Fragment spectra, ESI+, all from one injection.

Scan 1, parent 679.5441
Large	184.074 [C5H15NO4P+] 537.487 538.521 [C34H68NO3+] 539.523 677.560 679.545 [C36H76N2O7P+ precursor]
Small	124.997 185.076 266.283 [C18H36N+] 312.296 326.305 [C20H40NO2+] 520.509 [C34H66NO2+] 536.481 [C30H67NO4P+] 540.519 676.541 677.420
Assignment: Ion formula C36H76N2O7P+; adduct and structure open. (p = 0.96). RT 6.4 min.

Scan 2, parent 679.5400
Large	184.073 [C5H15NO4P+] 537.488 538.520 [C34H68NO3+] 539.524 679.531 [C36H76N2O7P+ precursor]
Small	184.041 185.073 268.268 294.276 308.296 [C20H38NO+] 312.288 [C19H38NO2+] 326.305 [C20H40NO2+] 536.506 [C34H66NO3+] 538.450 539.639 540.532 [C34H70NO3+] 676.551 677.402 677.534 677.567
Assignment: Ion formula C36H76N2O7P+; adduct and structure open. (p = 0.96). RT 6.5 min.

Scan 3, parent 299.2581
Large	95.086 [C7H11+] 141.126 [C9H17O+] 245.225 [C18H29+ (loss of 3 H2O)] 253.256 263.237 [C18H31O+ (loss of 2 H2O)] 299.257 [C18H35O3+ precursor]
Small	81.073 83.086 [C6H11+] 85.102 [C6H13+] 97.101 [C7H13+] 107.086 [C8H11+] 109.101 [C8H13+] 111.116 [C8H15+] 123.117 [C9H15+] 125.132 [C9H17+] 133.103 157.117 161.132 [C12H17+] 166.164 179.145 179.182 193.159 197.157 221.187 235.240 254.255 281.246 [C18H33O2+ (loss of H2O)] 282.255
Assignment: Ion formula C18H35O3+; adduct and structure open. (p = 1.00). RT 6.5 min.

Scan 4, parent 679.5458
Large	184.072 [C5H15NO4P+] 537.492 538.520 [C34H68NO3+] 539.527 679.542 [C36H76N2O7P+ precursor]
Small	125.001 [C2H6O4P+] 185.077 312.289 [C19H38NO2+] 520.505 521.512 540.529 636.494 [C34H71NO7P+ (loss of C2H5N)] 676.544 677.552
Assignment: Ion formula C36H76N2O7P+; adduct and structure open. (p = 0.96). RT 6.5 min.

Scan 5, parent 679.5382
Large	184.073 [C5H15NO4P+] 537.493 538.519 [C34H68NO3+] 539.528 679.542 [C36H76N2O7P+ precursor]
Small	125.003 185.076 308.289 326.307 [C20H40NO2+] 520.508 [C34H66NO2+] 536.512 540.537 [C34H70NO3+] 676.556 677.557
Assignment: Ion formula C36H76N2O7P+; adduct and structure open. (p = 0.96). RT 6.6 min.

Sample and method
Organism: Homo sapiens
Mass spectrometer: impact
Material: feces
Clinical group: healthy
Method: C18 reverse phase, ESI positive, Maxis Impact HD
Time: day 18
Extract: ethanol-water (9:1)
Title: Malawi Legume Study
